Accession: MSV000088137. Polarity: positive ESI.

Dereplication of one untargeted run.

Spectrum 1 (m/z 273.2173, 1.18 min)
86.097 [100] [C5H12N+ (C9H17NO3 lost)]
84.081 [47] [C5H10N+ (C9H19NO3 lost)]
142.087 [37] [C7H12NO2+ (C7H17NO lost)]
273.217 [20] [C14H29N2O3+ (precursor)]
149.060 [20] [C9H9O2+ (C5H20N2O lost)]
72.081 [17] [C4H10N+]
126.022 [15]
121.065 [12] [C8H9O+ (C6H20N2O2 lost)]
159.113 [12] [C7H15N2O2+ (C7H14O lost)]
98.096 [11] [C6H12N+ (C8H17NO3 lost)]
103.123 [9] [C5H15N2+ (C9H14O3 lost)]
116.071 [8] [C5H10NO2+ (C9H19NO lost)]
221.081 [6]
193.087 [6]
ID: C14H29N2O3+; most likely C14H28N2O3 as [M+H]+. No structure assigned. Estimated probability 0.85.

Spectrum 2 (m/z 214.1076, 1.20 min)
88.039 [100] [C3H6NO2+ (C7H10O2 lost)]
214.108 [86] [C10H16NO4+ (precursor)]
196.097 [77] [C10H14NO3+ (H2O lost)]
151.076 [68] [C9H11O2+ (CH5NO2 lost)]
86.097 [68] [C5H12N+ (C5H4O4 lost)]
116.071 [60] [C5H10NO2+ (C5H6O2 lost)]
99.044 [57] [C5H7O2+ (C5H9NO2 lost)]
168.102 [50] [C9H14NO2+ (CH2O2 lost)]
197.081 [44] [C10H13O4+ (NH3 lost)]
70.065 [41] [C4H8N+ (C6H8O4 lost)]
95.049 [40] [C6H7O+ (C4H9NO3 lost)]
72.081 [40] [C4H10N+ (C6H6O4 lost)]
84.081 [39] [C5H10N+ (C5H6O4 lost)]
130.050 [38] [C5H8NO3+ (C5H8O lost)]
ID: Composition C10H16NO4+; not identified further. Estimated probability 1.00.

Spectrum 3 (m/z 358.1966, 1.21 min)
86.097 [100] [C5H12N+]
116.071 [82] [C5H10NO2+]
70.065 [79] [C4H8N+]
129.102 [45] [C6H13N2O+]
72.081 [40] [C4H10N+]
215.139 [28] [C10H19N2O3+ (C6H9NO3 lost)]
243.134 [19] [C11H19N2O4+ (C5H9NO2 lost)]
84.044 [19] [C4H6NO+]
84.081 [18] [C5H10N+]
181.097 [17] [C9H13N2O2+ (C7H15NO4 lost)]
216.123 [15] [C10H18NO4+ (C6H10N2O2 lost)]
209.092 [14] [C10H13N2O3+ (C6H15NO3 lost)]
132.102 [14] [C6H14NO2+]
187.108 [13] [C8H15N2O3+ (C8H13NO3 lost)]
ID: C16H28N3O6+; most likely C16H27N3O6 as [M+H]+. No structure assigned. Class: Carboxylic acids and derivatives. Estimated probability 0.92.
Structure candidates for C16H27N3O6 [M+H]+, most likely first: Pro-Glu-Ile, CCC(C)C(NC(=O)C(CCC(=O)O)NC(=O)C1CCCN1)C(=O)O: 0.12 | Glu-Ile-Pro, CCC(C)C(NC(=O)C(N)CCC(=O)O)C(=O)N1CCCC1C(=O)O: 0.03 | other: 0.85

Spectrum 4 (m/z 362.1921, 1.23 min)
203.103 [100] [C8H15N2O4+ (C7H13NO3 lost)]
231.098 [83] [C9H15N2O5+ (C6H13NO2 lost)]
140.071 [55] [C7H10NO2+]
86.097 [49] [C5H12N+]
309.181 [42]
74.060 [30] [C3H8NO+]
132.102 [28] [C6H14NO2+]
168.066 [21] [C8H10NO3+ (C7H18N2O4 lost)]
217.137 [21]
84.081 [21] [C5H10N+]
185.093 [19] [C8H13N2O3+ (C7H15NO4 lost)]
72.081 [18] [C4H10N+]
84.045 [16] [C4H6NO+]
204.106 [15]
ID: C15H28N3O7+; most likely C15H27N3O7 as [M+H]+. No structure assigned. Estimated probability 0.97.
Structure candidates for C15H27N3O7 [M+H]+, most likely first: Thr-Glu-Leu, CC(C)CC(NC(=O)C(CCC(=O)O)NC(=O)C(N)C(C)O)C(=O)O: 0.06 | Thr-Glu-Ile, CCC(C)C(NC(=O)C(CCC(=O)O)NC(=O)C(N)C(C)O)C(=O)O: 0.05 | other: 0.89

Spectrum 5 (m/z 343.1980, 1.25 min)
200.140 [100] [C9H18N3O2+ (C6H9NO3 lost)]
86.097 [81] [C5H12N+]
70.065 [60] [C4H8N+]
116.071 [36] [C5H10NO2+]
185.093 [25] [C8H13N2O3+ (C7H14N2O2 lost)]
72.081 [22] [C4H10N+]
228.134 [20] [C10H18N3O3+ (C5H9NO2 lost)]
183.113 [20] [C9H15N2O2+ (C6H12N2O3 lost)]
155.118 [20] [C8H15N2O+ (C7H12N2O4 lost)]
229.155 [19] [C11H21N2O3+ (C4H6N2O2 lost)]
84.081 [15] [C5H10N+]
141.103 [15] [C7H13N2O+]
201.143 [13]
186.113 [8] [C9H16NO3+ (C6H11N3O2 lost)]
ID: C15H27N4O5+; most likely C15H26N4O5 as [M+H]+. No structure assigned. Class: Carboxylic acids and derivatives. Estimated probability 0.97.
Structure candidates for C15H26N4O5 [M+H]+, most likely first: Asn-Ile-Pro, CCC(C)C(NC(=O)C(N)CC(N)=O)C(=O)N1CCCC1C(=O)O: 0.12 | Asn-Leu-Pro, CC(C)CC(NC(=O)C(N)CC(N)=O)C(=O)N1CCCC1C(=O)O: 0.06 | other: 0.82

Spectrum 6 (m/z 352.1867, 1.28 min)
143.118 [100] [C7H15N2O+]
120.081 [83] [C8H10N+]
72.081 [81] [C4H10N+]
235.108 [52] [C12H15N2O3+ (C5H11NO2 lost)]
171.113 [37] [C8H15N2O2+ (C9H11NO3 lost)]
136.076 [36] [C8H10NO+]
116.071 [31] [C5H10NO2+]
182.082 [22] [C9H12NO3+ (C8H14N2O2 lost)]
166.086 [20] [C9H12NO2+ (C8H14N2O3 lost)]
161.092 [20] [C6H13N2O3+ (C11H13NO2 lost)]
143.082 [19] [C6H11N2O2+]
86.097 [16] [C5H12N+]
189.087 [14] [C7H13N2O4+ (C10H13NO lost)]
175.087 [12] [C10H11N2O+ (C7H15NO4 lost)]
ID: C17H26N3O5+; most likely C17H25N3O5 as [M+H]+. No structure assigned. Class: Polypeptides. Estimated probability 0.96.
Structure candidates for C17H25N3O5 [M+H]+, most likely first: Ala-Val-Tyr, CC(N)C(=O)NC(C(=O)NC(Cc1ccc(O)cc1)C(=O)O)C(C)C: 0.51 | Val-Ala-Tyr, CC(NC(=O)C(N)C(C)C)C(=O)NC(Cc1ccc(O)cc1)C(=O)O: 0.10 | Gly-Leu-Tyr, CC(C)CC(NC(=O)CN)C(=O)NC(Cc1ccc(O)cc1)C(=O)O: 0.08 | other: 0.31

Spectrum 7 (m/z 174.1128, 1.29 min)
97.065 [100] [C6H9O+ (C2H7NO2 lost)]
146.060 [47]
156.102 [27] [C8H14NO2+ (H2O lost)]
139.076 [19] [C8H11O2+ (H2O + NH3 lost)]
111.081 [15] [C7H11O+ (CH5NO2 lost)]
141.091 [12]
69.070 [11] [C5H9+ (C3H7NO3 lost)]
157.086 [10] [C8H13O3+ (NH3 lost)]
125.003 [9]
98.068 [8]
95.085 [8] [C7H11+ (CH5NO3 lost)]
147.064 [6]
174.113 [6] [C8H16NO3+ (precursor)]
93.070 [6] [C7H9+ (CH7NO3 lost)]
ID: Composition C8H16NO3+; not identified further. Estimated probability 1.00.

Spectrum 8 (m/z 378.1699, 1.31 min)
72.081 [100] [C4H10N+]
120.081 [34] [C8H10N+]
201.124 [32] [C9H17N2O3+ (C6H11NO3S lost)]
229.118 [24] [C10H17N2O4+ (C5H11NO2S lost)]
150.059 [16] [C5H12NO2S+]
102.055 [14] [C4H8NO2+]
219.149 [10] [C13H19N2O+ (C2H9NO5S lost)]
167.082 [10] [C8H11N2O2+]
261.091 [8] [C10H17N2O4S+ (C5H11NO2 lost)]
84.081 [8] [C5H10N+]
84.045 [8] [C4H6NO+]
70.065 [7] [C4H8N+]
86.097 [7] [C5H12N+]
213.087 [7] [C9H13N2O4+ (C6H15NO2S lost)]
ID: C15H28N3O6S+; most likely C15H27N3O6S as [M+H]+. No structure assigned. Class: Polypeptides. Estimated probability 0.99.
Structure candidates for C15H27N3O6S [M+H]+, most likely first: Val-Glu-Met, CSCCC(NC(=O)C(CCC(=O)O)NC(=O)C(N)C(C)C)C(=O)O: 0.50 | other: 0.50

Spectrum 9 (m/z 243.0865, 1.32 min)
155.070 [100] [C8H11O3+ (C3H4O3 lost)]
181.050 [54] [C9H9O4+ (C2H6O2 lost)]
140.047 [51] [C7H8O3+•]
193.050 [29] [C10H9O4+ (CH6O2 lost)]
86.097 [28]
207.065 [24] [C11H11O4+ (2 H2O lost)]
165.055 [20] [C9H9O3+ (C2H6O3 lost)]
137.060 [17] [C8H9O2+ (C3H6O4 lost)]
243.087 [17] [C11H15O6+ (precursor)]
225.076 [16] [C11H13O5+ (H2O lost)]
195.066 [13] [C10H11O4+ (CH4O2 lost)]
123.044 [13] [C7H7O2+ (C4H8O4 lost)]
198.113 [12]
179.070 [10] [C10H11O3+ (CH2O2 + H2O lost)]
ID: Formula only (level 4): C11H14O6, [M+H]+.

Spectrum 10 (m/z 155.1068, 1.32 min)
97.065 [100] [C6H9O+ (C3H6O lost)]
113.964 [60]
155.107 [58] [C9H15O2+ (precursor)]
99.044 [36] [C5H7O2+ (C4H8 lost)]
95.086 [30] [C7H11+ (C2H4O2 lost)]
95.049 [22] [C6H7O+ (C3H8O lost)]
72.937 [22]
69.070 [21] [C5H9+ (C4H6O2 lost)]
111.081 [21] [C7H11O+ (C2H4O lost)]
109.065 [16] [C7H9O+ (C2H6O lost)]
93.070 [14] [C7H9+ (C2H6O2 lost)]
127.076 [14] [C7H11O2+ (C2H4 lost)]
67.055 [13] [C5H7+ (C4H8O2 lost)]
137.096 [13] [C9H13O+ (H2O lost)]
ID: C9H15O2+; most likely C9H14O2 as [M+H]+. No structure assigned. Estimated probability 0.97.

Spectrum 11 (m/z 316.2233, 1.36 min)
86.097 [100] [C5H12N+]
199.181 [37] [C11H23N2O+ (C4H7NO3 lost)]
87.044 [28] [C4H7O2+]
84.081 [17] [C5H10N+]
72.081 [12] [C4H10N+]
227.175 [11] [C12H23N2O2+ (C3H7NO2 lost)]
173.129 [9] [C8H17N2O2+ (C7H13NO2 lost)]
128.071 [8] [C6H10NO2+ (C9H20N2O2 lost)]
130.086 [7] [C6H12NO2+ (C9H18N2O2 lost)]
201.124 [7] [C9H17N2O3+ (C6H13NO lost)]
87.100 [7]
116.071 [6] [C5H10NO2+]
70.065 [6] [C4H8N+]
203.139 [6] [C9H19N2O3+ (C6H11NO lost)]
ID: C15H30N3O4+; most likely C15H29N3O4 as [M+H]+. No structure assigned. Estimated probability 0.99.
Structure candidates for C15H29N3O4 [M+H]+, most likely first: Ile-Ala-Ile, CCC(C)C(N)C(=O)NC(C)C(=O)NC(C(=O)O)C(C)CC: 0.05 | Ile-Ile-Ala, CCC(C)C(N)C(=O)NC(C(=O)NC(C)C(=O)O)C(C)CC: 0.04 | Leu-Ala-Ile, CCC(C)C(NC(=O)C(C)NC(=O)C(N)CC(C)C)C(=O)O: 0.04 | Ile-Leu-Ala, CCC(C)C(N)C(=O)NC(CC(C)C)C(=O)NC(C)C(=O)O: 0.04 | other: 0.83

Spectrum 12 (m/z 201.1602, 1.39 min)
145.134 [100] [C7H17N2O+ from *NCCCCCNC(C)=O]
86.097 [75] [C5H12N+ (C5H9NO2 lost)]
128.107 [60] [C7H14NO+ (C3H7NO lost)]
201.160 [31] [C10H21N2O2+ (precursor)]
159.149 [27] [C8H19N2O+ (C2H2O lost)]
142.123 [27] [C8H16NO+ from *CCCCCNC(=O)CC]
146.137 [7]
87.100 [5]
129.110 [5]
72.045 [4] [C3H6NO+ (C7H15NO lost)]
183.150 [4] [C10H19N2O+ (H2O lost)]
ID: C10H20N2O2, [M+H]+, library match (level 2). SMILES CCC(=O)NCCCCCNC(C)=O

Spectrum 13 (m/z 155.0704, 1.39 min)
95.049 [100] [C6H7O+ (C2H4O2 lost)]
67.055 [89] [C5H7+ (C3H4O3 lost)]
81.070 [78] [C6H9+ (C2H2O3 lost)]
113.964 [75]
97.065 [72] [C6H9O+ (C2H2O2 lost)]
111.044 [70] [C6H7O2+ (C2H4O lost)]
109.065 [53] [C7H9O+ (CH2O2 lost)]
155.071 [32] [C8H11O3+ (precursor)]
95.086 [31]
99.044 [31] [C5H7O2+ (C3H4O lost)]
137.060 [30] [C8H9O2+ (H2O lost)]
72.937 [27]
127.076 [20] [C7H11O2+ (CO lost)]
131.974 [19]
ID: Precursor ion composition C8H11O3+; no structure assigned.

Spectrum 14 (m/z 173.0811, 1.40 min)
137.060 [100] [C8H9O2+ (2 H2O lost)]
109.065 [72] [C7H9O+ (CH2O2 + H2O lost)]
81.070 [45] [C6H9+ (C2H4O4 lost)]
127.076 [29] [C7H11O2+ (CH2O2 lost)]
111.044 [24] [C6H7O2+ (C2H6O2 lost)]
97.065 [24] [C6H9O+ (C2H4O3 lost)]
156.102 [19]
155.070 [17] [C8H11O3+ (H2O lost)]
138.063 [10]
155.107 [9]
93.070 [9] [C7H9+ (CH4O4 lost)]
173.081 [9] [C8H13O4+ (precursor)]
95.049 [8] [C6H7O+ (C2H6O3 lost)]
146.060 [8]
ID: Composition C8H13O4+; not identified further. Estimated probability 1.00.

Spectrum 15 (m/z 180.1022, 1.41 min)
120.081 [100] [C8H10N+ phenylalanine immonium]
111.968 [25]
163.039 [15]
121.065 [11] [C8H9O+ (C2H5NO lost)]
180.102 [11] [C10H14NO2+ (precursor)]
121.084 [10]
93.070 [9] [C7H9+ from *Cc1ccccc1]
85.029 [7] [C4H5O2+ (C6H9N lost)]
105.034 [7] [C7H5O+ (C3H9NO lost)]
163.075 [7] [C10H11O2+ (NH3 lost)]
135.081 [6] [C9H11O+ (CH3NO lost)]
139.964 [5]
127.039 [5]
129.979 [5]
ID: Best structure, with high confidence: Methyl l-phenylalaninate, COC(=O)C(N)Cc1ccccc1 (C10H13NO2, [M+H]+). Class: Carboxylic acids and derivatives. Estimated probability 0.94.
Structure candidates for C10H13NO2 [M+H]+, most likely first: Methyl l-phenylalaninate, COC(=O)C(N)Cc1ccccc1: 0.94 | other: 0.06

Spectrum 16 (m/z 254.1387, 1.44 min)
72.081 [100] [C4H10N+ (C9H10O4 lost)]
254.138 [96] [C13H20NO4+ (precursor)]
84.081 [32] [C5H10N+ (C8H10O4 lost)]
167.086 [30]
70.065 [17] [C4H8N+ (C9H12O4 lost)]
208.097 [14] [C11H14NO3+ (C2H6O lost)]
136.076 [13] [C8H10NO+ (C5H10O3 lost)]
164.071 [11] [C9H10NO2+ (C4H10O2 lost)]
98.060 [11] [C5H8NO+ (C8H12O3 lost)]
236.092 [10]
237.075 [9]
86.096 [9] [C5H12N+ (C8H8O4 lost)]
120.081 [8] [C8H10N+ (C5H10O4 lost)]
180.066 [8] [C9H10NO3+ (C4H10O lost)]
ID: Ion formula probably C13H20NO4+. Estimated probability 0.89.

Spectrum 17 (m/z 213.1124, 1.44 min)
169.086 [100] [C9H13O3+ (C2H4O lost)]
195.102 [72] [C11H15O3+ (H2O lost)]
151.075 [67] [C9H11O2+ (C2H6O2 lost)]
107.086 [46] [C8H11+ (C3H6O4 lost)]
153.091 [41] [C9H13O2+ (C2H4O2 lost)]
177.091 [35] [C11H13O2+ (2 H2O lost)]
213.111 [32] [C11H17O4+ (precursor)]
88.076 [29]
149.096 [26] [C10H13O+ (CH2O2 + H2O lost)]
168.102 [24]
135.081 [22] [C9H11O+ (C2H6O3 lost)]
123.081 [19] [C8H11O+ (C3H6O3 lost)]
93.070 [17] [C7H9+ (C4H8O4 lost)]
72.081 [16]
ID: The ion is best explained as C11H17O4+.

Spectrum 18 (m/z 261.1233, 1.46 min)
70.065 [100] [C4H8N+ (C10H9NO3 lost)]
261.123 [95] [C14H17N2O3+ (precursor)]
136.076 [67] [C8H10NO+ (C6H7NO2 lost)]
107.049 [36] [C7H7O+ (C7H10N2O2 lost)]
95.049 [33] [C6H7O+ (C8H10N2O2 lost)]
86.096 [24] [C5H12N+ (C9H5NO3 lost)]
153.091 [18] [C9H13O2+ (C5H4N2O lost)]
164.921 [17]
155.081 [16] [C7H11N2O2+ (C7H6O lost)]
84.045 [12] [C4H6NO+ (C10H11NO2 lost)]
132.102 [12]
151.076 [12] [C9H11O2+ (C5H6N2O lost)]
164.930 [12]
109.065 [11] [C7H9O+ (C7H8N2O2 lost)]
ID: cyclo(tyrosyl-prolyl), O=C1NC(Cc2ccc(O)cc2)C(=O)N2CCCC12 or a close isomer (C14H16N2O3, [M+H]+). Class: Carboxylic acids and derivatives. Estimated probability 1.00.
Structure candidates for C14H16N2O3 [M+H]+, most likely first: cyclo(tyrosyl-prolyl), O=C1NC(Cc2ccc(O)cc2)C(=O)N2CCCC12: 1.00 | other: 0.00

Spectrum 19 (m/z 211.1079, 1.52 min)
149.060 [100] [C9H9O2+ (CH6N2O lost)]
105.034 [52] [C7H5O+ (C3H10N2O2 lost)]
193.098 [47] [C10H13N2O2+ (H2O lost)]
211.108 [47] [C10H15N2O3+ (precursor)]
193.931 [40]
165.102 [40] [C9H13N2O+ (CH2O2 lost)]
72.081 [25] [C4H10N+ (C6H5NO3 lost)]
187.917 [24]
175.087 [20] [C10H11N2O+ (2 H2O lost)]
147.092 [18] [C9H11N2+ (CH2O2 + H2O lost)]
122.097 [17] [C8H12N+ (C2H3NO3 lost)]
86.097 [17] [C5H12N+ (C5H3NO3 lost)]
70.065 [14] [C4H8N+ (C6H7NO3 lost)]
188.925 [14]
ID: Composition C10H15N2O3+; not identified further. Estimated probability 0.99.
Structure candidates, most likely first: 2-amino-4-oxo-4-phenylbutanoic acid, NC(CC(=O)c1ccccc1)C(=O)O as [M+NH4]+: 0.08 | Pelopurin A, O=C1C2CCCN2C(=O)C2(O)CCCN12 as [M+H]+: 0.07 | other: 0.85

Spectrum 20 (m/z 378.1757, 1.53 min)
181.086 [100] [C10H13O3+ (C6H15NO6 lost)]
199.097 [60] [C10H15O4+ (C6H13NO5 lost)]
116.071 [41]
136.076 [37]
72.081 [26]
235.144 [24]
182.090 [17]
70.065 [15]
84.081 [15]
86.097 [12]
120.081 [10]
147.113 [7]
121.065 [7] [C8H9O+]
117.074 [6]
ID: Composition C16H28NO9+; not identified further. Estimated probability 0.99.

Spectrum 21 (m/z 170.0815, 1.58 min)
124.076 [100] [C7H10NO+ (CH2O2 lost)]
148.977 [28]
111.044 [27] [C6H7O2+ (C2H5NO lost)]
100.112 [25]
130.967 [21]
89.071 [19]
109.065 [18] [C7H9O+ (CH3NO2 lost)]
126.092 [17] [C7H12NO+ (CO2 lost)]
107.086 [13]
81.070 [13] [C6H9+ (C2H3NO3 lost)]
111.081 [12] [C7H11O+ (CHNO2 lost)]
72.045 [12] [C3H6NO+ (C5H6O2 lost)]
125.060 [12] [C7H9O2+ (CH3NO lost)]
170.081 [11] [C8H12NO3+ (precursor)]
ID: Composition C8H12NO3+; not identified further. Estimated probability 0.99.

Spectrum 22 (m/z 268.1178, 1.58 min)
86.060 [100] [C4H8NO+ (C9H10O4 lost)]
123.044 [38] [C7H7O2+ (C6H11NO3 lost)]
165.055 [31] [C9H9O3+ (C4H9NO2 lost)]
104.071 [24] [C4H10NO2+ (C9H8O3 lost)]
268.119 [12] [C13H18NO5+ (precursor)]
96.044 [11] [C5H6NO+ (C8H12O4 lost)]
120.081 [10] [C8H10N+ (C5H8O5 lost)]
87.044 [10] [C4H7O2+ (C9H11NO3 lost)]
70.066 [10] [C4H8N+ (C9H10O5 lost)]
84.081 [10] [C5H10N+ (C8H8O5 lost)]
86.097 [8] [C5H12N+ (C8H6O5 lost)]
137.060 [7] [C8H9O2+ (C5H9NO3 lost)]
134.097 [7] [C9H12N+ (C4H6O5 lost)]
235.060 [7]
ID: C13H18NO5+; most likely C13H17NO5 as [M+H]+. No structure assigned. Class: Carboxylic acids and derivatives. Estimated probability 0.96.
Structure candidates for C13H17NO5 [M+H]+, most likely first: O=C(O)CCCNC(=O)CCc1ccc(O)c(O)c1 (in silico): 0.22 | other: 0.78

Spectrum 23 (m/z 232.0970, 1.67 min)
232.097 [100] [C13H14NO3+ (precursor)]
102.055 [41] [C4H8NO2+ (C9H6O lost)]
188.071 [30] [C11H10NO2+ (C2H4O lost)]
146.060 [11] [C9H8NO+ (C4H6O2 lost)]
86.096 [7]
72.081 [7]
146.118 [4]
186.968 [3]
186.092 [2] [C12H12NO+ (CH2O2 lost)]
69.070 [2] [C5H9+ (C8H5NO3 lost)]
173.129 [2]
95.049 [2] [C6H7O+ (C7H7NO2 lost)]
84.081 [2] [C5H10N+ (C8H4O3 lost)]
144.081 [2] [C10H10N+ (C3H4O3 lost)]
ID: Composition C13H14NO3+; not identified further. Estimated probability 0.93.

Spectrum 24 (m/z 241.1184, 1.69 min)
134.097 [100] [C9H12N+ (C2H5NO4 lost)]
197.129 [54] [C10H17N2O2+ (CO2 lost)]
84.081 [31] [C5H10N+ (C6H7NO4 lost)]
130.087 [20] [C6H12NO2+ (C5H5NO2 lost)]
224.092 [11] [C11H14NO4+ (NH3 lost)]
129.102 [9] [C6H13N2O+ (C5H4O3 lost)]
135.100 [8]
84.045 [8] [C4H6NO+ (C7H11NO3 lost)]
198.132 [7]
99.044 [6] [C5H7O2+ (C6H10N2O2 lost)]
86.097 [6] [C5H12N+ (C6H5NO4 lost)]
179.070 [6] [C10H11O3+ (CH6N2O lost)]
207.102 [6]
68.050 [6] [C4H6N+ (C7H11NO4 lost)]
ID: C11H17N2O4+; most likely C11H16N2O4 as [M+H]+. No structure assigned. Estimated probability 0.87.
Structure candidates for C11H16N2O4 [M+H]+, most likely first: NC(CCCCn1cccc1C(=O)O)C(=O)O (in silico): 0.12 | other: 0.88

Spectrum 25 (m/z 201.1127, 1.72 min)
99.044 [100] [C5H7O2+ (C5H10O2 lost)]
183.102 [56] [C10H15O3+ (H2O lost)]
165.091 [34] [C10H13O2+ (2 H2O lost)]
155.107 [27] [C9H15O2+ (CH2O2 lost)]
137.096 [23] [C9H13O+ (CH2O2 + H2O lost)]
127.076 [19] [C7H11O2+ (C3H6O2 lost)]
123.081 [16] [C8H11O+ (C2H6O3 lost)]
95.086 [15] [C7H11+ (C3H6O4 lost)]
141.091 [15] [C8H13O2+ (C2H4O2 lost)]
125.060 [13] [C7H9O2+ (C3H8O2 lost)]
71.049 [9] [C4H7O+ (C6H10O3 lost)]
97.065 [8] [C6H9O+ (C4H8O3 lost)]
147.081 [8] [C10H11O+ (3 H2O lost)]
93.070 [8] [C7H9+ (C3H8O4 lost)]
ID: Composition C10H17O4+; not identified further. Estimated probability 1.00.

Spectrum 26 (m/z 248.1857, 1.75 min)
86.096 [100] [C5H12N+ (C7H14O4 lost)]
167.107 [88] [C10H15O2+ (C2H11NO2 lost)]
184.134 [55] [C10H18NO2+ (C2H8O2 lost)]
85.065 [50] [C5H9O+ (C7H17NO3 lost)]
87.100 [40]
224.927 [38]
156.081 [31]
157.084 [30]
185.117 [28] [C10H17O3+ (C2H9NO lost)]
121.101 [25] [C9H13+ (C3H13NO4 lost)]
166.123 [22] [C10H16NO+ (C2H10O3 lost)]
204.066 [22]
184.105 [20]
103.058 [20]
ID: Composition C12H26NO4+; not identified further. Estimated probability 0.90.

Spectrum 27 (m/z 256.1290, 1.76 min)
70.065 [100] [C4H8N+ (C7H10N2O4 lost)]
256.129 [22] [C11H18N3O4+ (precursor)]
98.097 [20] [C6H12N+ (C5H6N2O4 lost)]
211.108 [19] [C10H15N2O3+ (CH3NO lost)]
176.071 [13] [C10H10NO2+ (CH8N2O2 lost)]
167.087 [12]
139.087 [8] [C7H11N2O+ (C4H7NO3 lost)]
163.039 [7] [C9H7O3+ (C2H11N3O lost)]
86.097 [6] [C5H12N+ (C6H6N2O4 lost)]
123.044 [6] [C7H7O2+ (C4H11N3O2 lost)]
183.100 [5]
71.069 [4]
227.176 [4]
116.071 [4]
ID: Composition C11H18N3O4+; not identified further. Estimated probability 0.90.

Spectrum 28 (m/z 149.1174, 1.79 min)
73.065 [100] [C4H9O+ (C3H8O2 lost)]
59.050 [53] [C3H7O+ (C4H10O2 lost)]
128.020 [12]
100.024 [6]
74.068 [5]
105.034 [4]
123.081 [4]
110.009 [3]
ID: C7H17O3+; most likely C7H16O3 as [M+H]+. No structure assigned. Class: Organooxygen compounds. Estimated probability 0.99.

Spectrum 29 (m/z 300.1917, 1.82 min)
116.071 [100] [C5H10NO2+ (C9H16N2O2 lost)]
86.097 [84] [C5H12N+]
197.129 [67] [C10H17N2O2+ (C4H9NO2 lost)]
157.134 [34] [C8H17N2O+ (C6H9NO3 lost)]
129.066 [22] [C5H9N2O2+ (C9H17NO2 lost)]
70.065 [20] [C4H8N+]
84.044 [14] [C4H6NO+]
89.060 [10]
185.129 [10] [C9H17N2O2+ (C5H9NO2 lost)]
225.123 [9] [C11H17N2O3+ (C3H9NO lost)]
117.074 [8]
198.132 [7]
76.040 [7] [C2H6NO2+]
69.070 [5] [C5H9+]
ID: C14H26N3O4+; most likely C14H25N3O4 as [M+H]+. No structure assigned. Class: Carboxylic acids and derivatives. Estimated probability 0.90.
Structure candidates for C14H25N3O4 [M+H]+, most likely first: Ala-Ile-Pro, CCC(C)C(NC(=O)C(C)N)C(=O)N1CCCC1C(=O)O: 0.11 | Ala-Leu-Pro, CC(C)CC(NC(=O)C(C)N)C(=O)N1CCCC1C(=O)O: 0.09 | other: 0.80

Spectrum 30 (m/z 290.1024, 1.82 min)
290.102 [100] [C15H16NO5+ (precursor)]
272.092 [51] [C15H14NO4+ (H2O lost)]
130.050 [43] [C5H8NO3+ (C10H8O2 lost)]
176.056 [20] [C6H10NO5+ (C9H6 lost)]
231.065 [18] [C13H11O4+ (C2H5NO lost)]
108.044 [15] [C6H6NO+ (C9H10O4 lost)]
230.081 [14] [C13H12NO3+ (C2H4O2 lost)]
273.076 [10] [C15H13O5+ (NH3 lost)]
165.055 [10] [C9H9O3+ (C6H7NO2 lost)]
132.029 [8] [C4H6NO4+ (C11H10O lost)]
109.053 [7] [C6H7NO+•]
273.095 [7]
86.024 [6] [C3H4NO2+]
268.891 [6]
ID: Composition C15H16NO5+; not identified further. Estimated probability 0.99.

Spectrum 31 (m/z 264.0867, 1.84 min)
204.066 [100] [C11H10NO3+ (C2H4O2 lost)]
122.071 [17]
86.096 [16]
205.069 [15]
246.076 [14] [C13H12NO4+ (H2O lost)]
264.086 [12] [C13H14NO5+ (precursor)]
84.081 [5] [C5H10N+ (C8H4O5 lost)]
70.066 [4] [C4H8N+ (C9H6O5 lost)]
189.075 [4]
144.048 [4]
218.103 [4]
120.081 [4]
158.060 [4]
69.070 [4]
ID: C13H14NO5+; most likely C13H13NO5 as [M+H]+. No structure assigned. Estimated probability 0.70.

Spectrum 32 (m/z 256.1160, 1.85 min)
256.116 [100] [C10H19NNaO5+ (precursor)]
70.065 [37] [C4H8N+ (C6H11NaO5 lost)]
98.097 [35] [C6H12N+ (C4H7NaO5 lost)]
167.086 [17]
183.100 [14] [C8H16NaO3+ (C2H3NO2 lost)]
86.096 [10] [C5H12N+ (C5H7NaO5 lost)]
227.175 [10]
211.108 [8]
176.071 [7]
123.044 [7] [C7H7O2+ (C3H12NNaO3 lost)]
139.087 [5]
89.060 [4] [C4H9O2+ (C6H10NNaO3 lost)]
111.044 [4] [C6H7O2+ (C4H12NNaO3 lost)]
158.118 [4] [C8H16NO2+ (C2H3NaO3 lost)]
ID: Composition C10H19NNaO5+; not identified further. This ion alone may not settle the call. Estimated probability 0.91.

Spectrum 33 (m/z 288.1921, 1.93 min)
143.118 [100] [C7H15N2O+ (C6H11NO3 lost)]
86.097 [28] [C5H12N+]
171.113 [18] [C8H15N2O2+ (C5H11NO2 lost)]
75.056 [14] [C2H7N2O+]
72.081 [9] [C4H10N+]
118.086 [9] [C5H12NO2+ (C8H14N2O2 lost)]
144.121 [8]
272.092 [4]
ID: C13H26N3O4+; most likely C13H25N3O4 as [M+H]+. No structure assigned. Estimated probability 0.98.
Structure candidates for C13H25N3O4 [M+H]+, most likely first: Gly-Ile-Val, CCC(C)C(NC(=O)CN)C(=O)NC(C(=O)O)C(C)C: 0.23 | Gly-Leu-Val, CC(C)CC(NC(=O)CN)C(=O)NC(C(=O)O)C(C)C: 0.07 | other: 0.70
